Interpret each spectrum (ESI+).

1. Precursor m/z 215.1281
picco 83.086: 1.000 (C6H11+)
picco 215.128: 0.526 (precursor)
picco 80.948: 0.524
picco 111.081: 0.438 (C7H11O+)
picco 175.097: 0.294 (C8H15O4+)
picco 55.055: 0.244 (C4H7+)
picco 157.086: 0.242 (C8H13O3+)
picco 139.076: 0.122 (C8H11O2+)
picco 90.977: 0.118
picco 69.070: 0.113 (C5H9+)
Call: C11H19O4+; most likely C11H18O4 as [M+H]+. No structure assigned. Estimated probability 0.91. Retention 179 s.
Ranked candidates for C11H18O4 [M+H]+: 2-methyl-1,4-dioxacyclododecane-5,12-dione, CC1COC(=O)CCCCCCC(=O)O1: 0.20; 1,5-dioxacyclotridecane-6,13-dione, O=C1CCCCCCC(=O)OCCCO1: 0.18; none of these: 0.62

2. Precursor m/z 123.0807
picco 79.018: 1.000 (C5H3O+)
picco 123.081: 0.437 (precursor)
picco 70.013: 0.396
picco 56.965: 0.258
picco 88.023: 0.251
picco 100.024: 0.052
picco 95.086: 0.041 (C7H11+)
picco 84.045: 0.040
picco 61.008: 0.036
picco 83.061: 0.036
Call: C8H11O+; most likely C8H10O as [M+H]+. No structure assigned. Estimated probability 0.99. Retention 180 s.

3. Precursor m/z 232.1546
picco 97.065: 1.000 (C6H9O+)
picco 99.044: 0.482 (C5H7O2+)
picco 123.081: 0.342 (C8H11O+)
picco 164.921: 0.333
picco 95.086: 0.233 (C7H11+)
picco 91.887: 0.184
picco 101.060: 0.178 (C5H9O2+)
picco 215.128: 0.141 (C11H19O4+)
picco 115.076: 0.128 (C6H11O2+)
picco 157.086: 0.104 (C8H13O3+)
Call: The ion is C11H22NO4+. Estimated probability 1.00. Retention 186 s.

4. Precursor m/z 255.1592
picco 123.081: 1.000 (C8H11O+)
picco 255.159: 0.701 (precursor)
picco 187.097: 0.389 (C9H15O4+)
picco 95.086: 0.288 (C7H11+)
picco 69.070: 0.243 (C5H9+)
picco 81.070: 0.227 (C6H9+)
picco 141.091: 0.220 (C8H13O2+)
picco 167.086: 0.206 (C13H11+)
picco 169.086: 0.170 (C9H13O3+)
picco 151.076: 0.158 (C9H11O2+)
Call: The ion is C14H23O4+. Estimated probability 0.99. Retention 183 s.

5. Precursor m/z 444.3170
picco 89.060: 1.000 (C4H9O2+)
picco 59.050: 0.557 (C3H7O+)
picco 133.086: 0.369 (C6H13O3+)
picco 103.075: 0.369 (C5H11O2+)
picco 147.102: 0.291 (C7H15O3+)
picco 101.060: 0.101 (C5H9O2+)
picco 87.044: 0.067 (C4H7O2+)
picco 90.063: 0.045
picco 427.291: 0.043 (C20H43O9+)
picco 191.128: 0.041 (C9H19O4+)
Call: C20H46NO9+; most likely C20H42O9 as [M+NH4]+. No structure assigned. Likely class: Organooxygen compounds. Estimated probability 0.98. Retention 184 s.

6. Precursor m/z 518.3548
picco 89.060: 1.000 (C4H9O2+)
picco 133.086: 0.471 (C6H13O3+)
picco 59.050: 0.204 (C3H7O+)
picco 87.044: 0.137 (C4H7O2+)
picco 147.102: 0.113 (C7H15O3+)
picco 177.113: 0.083 (C8H17O4+)
picco 103.075: 0.076 (C5H11O2+)
picco 101.060: 0.071 (C5H9O2+)
picco 134.090: 0.050
picco 445.939: 0.047
Call: C23H52NO11+; most likely C23H48O11 as [M+NH4]+. No structure assigned. Likely class: Organooxygen compounds. Estimated probability 0.95. Retention 179 s.

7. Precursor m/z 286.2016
picco 85.029: 1.000 (C4H5O2+)
picco 286.201: 0.395 (precursor)
picco 227.128: 0.111 (C12H19O4+)
picco 60.081: 0.110 (C3H10N+)
picco 97.101: 0.051 (C7H13+)
picco 86.032: 0.042
picco 144.102: 0.020
Call: The ion is C15H28NO4+. Likely class: Fatty Acyls. Estimated probability 1.00. Retention 187 s.

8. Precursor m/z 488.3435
picco 89.060: 1.000 (C4H9O2+)
picco 59.050: 0.485 (C3H7O+)
picco 133.086: 0.433 (C6H13O3+)
picco 103.075: 0.339 (C5H11O2+)
picco 147.102: 0.245 (C7H15O3+)
picco 87.044: 0.102 (C4H7O2+)
picco 101.060: 0.096 (C5H9O2+)
picco 191.128: 0.096 (C9H19O4+)
picco 90.977: 0.073
picco 90.063: 0.054
Call: C22H50NO10+; most likely C22H46O10 as [M+NH4]+. No structure assigned. Likely class: Organooxygen compounds. Estimated probability 0.98. Retention 186 s.
Ranked candidates for C22H46O10 [M+NH4]+: CCCOCCOCCOCCOCCOCCOCCOCCOCCOCCOC: 0.28; COCCOCCOCCOCCOCCOCCOCCOCCOCCOC(C)C: 0.11; none of these: 0.61

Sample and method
Source: Homo sapiens
MS platform: Q Exactive
Study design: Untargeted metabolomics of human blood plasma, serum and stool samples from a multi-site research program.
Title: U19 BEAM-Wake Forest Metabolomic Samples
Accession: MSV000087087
